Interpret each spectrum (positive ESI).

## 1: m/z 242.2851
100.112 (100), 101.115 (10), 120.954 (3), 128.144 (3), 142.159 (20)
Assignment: Tetrabutylammonium, CCCC[N+](CCCC)(CCCC)CCCC or a close isomer (C16H36N, [M]+). Class: Organonitrogen compounds. tR 1571 s.
Peaks:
100.112 C6H14N+
142.159 C9H20N+
Ranked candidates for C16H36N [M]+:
0.43 Tetrabutylammonium, CCCC[N+](CCCC)(CCCC)CCCC
0.57 other

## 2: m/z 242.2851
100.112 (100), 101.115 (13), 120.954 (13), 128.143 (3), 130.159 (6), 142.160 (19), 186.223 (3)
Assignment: Tetrabutylammonium, CCCC[N+](CCCC)(CCCC)CCCC or a close isomer (C16H36N, [M]+). Class: Organonitrogen compounds. tR 1602 s.
Peaks:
100.112 C6H14N+
130.159 C8H20N+
142.160 C9H20N+
Ranked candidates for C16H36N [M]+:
0.42 Tetrabutylammonium, CCCC[N+](CCCC)(CCCC)CCCC
0.58 other

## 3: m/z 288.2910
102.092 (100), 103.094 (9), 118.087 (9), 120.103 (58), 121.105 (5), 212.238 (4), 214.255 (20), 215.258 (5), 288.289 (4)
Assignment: Ion C17H38NO2+, likely [M]+ of C17H38NO2; structure open. tR 2024 s.
Peaks:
102.092 C5H12NO+
118.087 C5H12NO2+
120.103 C5H14NO2+
214.255 C14H32N+ (loss of C3H6O2)
288.289 C17H38NO2+ precursor
Ranked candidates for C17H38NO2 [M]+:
0.24 dodecyl-bis(2-hydroxyethyl)-methylazanium, CCCCCCCCCCCC[N+](C)(CCO)CCO
0.16 2,3-dihydroxypropyl-dodecyl-dimethylazanium, CCCCCCCCCCCC[N+](C)(C)CC(O)CO
0.60 other

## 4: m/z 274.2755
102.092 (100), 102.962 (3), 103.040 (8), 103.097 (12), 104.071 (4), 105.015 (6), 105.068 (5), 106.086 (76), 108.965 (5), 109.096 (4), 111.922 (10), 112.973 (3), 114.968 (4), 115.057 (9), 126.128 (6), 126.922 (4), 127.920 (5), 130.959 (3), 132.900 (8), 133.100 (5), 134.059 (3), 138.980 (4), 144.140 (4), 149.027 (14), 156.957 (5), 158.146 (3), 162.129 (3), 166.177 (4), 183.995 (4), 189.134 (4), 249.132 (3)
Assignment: The ion is C16H36NO2+. tR 2024 s.
Peaks:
102.092 C5H12NO+
104.071 C4H10NO2+
106.086 C4H12NO2+
126.128 C8H16N+
Ranked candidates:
0.30 Palmitic acid, CCCCCCCCCCCCCCCC(=O)O as [M+NH4]+
0.04 Methyl pentadecanoate, CCCCCCCCCCCCCCC(=O)OC as [M+NH4]+
0.03 Lauryldiethanolamine, CCCCCCCCCCCCN(CCO)CCO as [M+H]+
0.63 other

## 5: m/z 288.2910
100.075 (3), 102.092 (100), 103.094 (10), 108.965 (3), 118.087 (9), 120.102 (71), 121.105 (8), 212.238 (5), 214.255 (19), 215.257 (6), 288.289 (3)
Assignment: Ion C17H38NO2+, likely [M]+ of C17H38NO2; structure open. tR 2030 s.
Peaks:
102.092 C5H12NO+
118.087 C5H12NO2+
120.102 C5H14NO2+
212.238 C14H30N+ (loss of C3H8O2)
214.255 C14H32N+ (loss of C3H6O2)
288.289 C17H38NO2+ precursor
Ranked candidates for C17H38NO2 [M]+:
0.24 dodecyl-bis(2-hydroxyethyl)-methylazanium, CCCCCCCCCCCC[N+](C)(CCO)CCO
0.16 2,3-dihydroxypropyl-dodecyl-dimethylazanium, CCCCCCCCCCCC[N+](C)(C)CC(O)CO
0.60 other

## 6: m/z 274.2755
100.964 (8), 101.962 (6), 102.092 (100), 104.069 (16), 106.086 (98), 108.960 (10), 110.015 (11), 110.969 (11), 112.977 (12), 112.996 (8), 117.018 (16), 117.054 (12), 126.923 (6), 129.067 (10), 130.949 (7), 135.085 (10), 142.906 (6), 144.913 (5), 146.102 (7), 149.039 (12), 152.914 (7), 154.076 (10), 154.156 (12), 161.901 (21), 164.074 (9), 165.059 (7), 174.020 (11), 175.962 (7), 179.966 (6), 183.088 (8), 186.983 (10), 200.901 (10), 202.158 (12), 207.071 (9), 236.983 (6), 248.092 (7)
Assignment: The ion is C16H36NO2+. tR 2030 s.
Peaks:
102.092 C5H12NO+
106.086 C4H12NO2+
Ranked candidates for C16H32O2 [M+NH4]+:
0.30 Palmitic acid, CCCCCCCCCCCCCCCC(=O)O
0.70 other

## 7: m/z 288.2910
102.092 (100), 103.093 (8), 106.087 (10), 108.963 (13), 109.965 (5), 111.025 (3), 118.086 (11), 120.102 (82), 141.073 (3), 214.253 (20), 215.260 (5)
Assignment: Ion C17H38NO2+, likely [M]+ of C17H38NO2; structure open. Class: Organonitrogen compounds. tR 2034 s.
Peaks:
102.092 C5H12NO+
106.087 C4H12NO2+
118.086 C5H12NO2+
120.102 C5H14NO2+
214.253 C14H32N+ (loss of C3H6O2)
Ranked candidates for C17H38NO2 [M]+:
0.24 dodecyl-bis(2-hydroxyethyl)-methylazanium, CCCCCCCCCCCC[N+](C)(CCO)CCO
0.16 2,3-dihydroxypropyl-dodecyl-dimethylazanium, CCCCCCCCCCCC[N+](C)(C)CC(O)CO
0.60 other

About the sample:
Mass spectrometer: 6530 QTOF/MS
Run type: blank
Dataset: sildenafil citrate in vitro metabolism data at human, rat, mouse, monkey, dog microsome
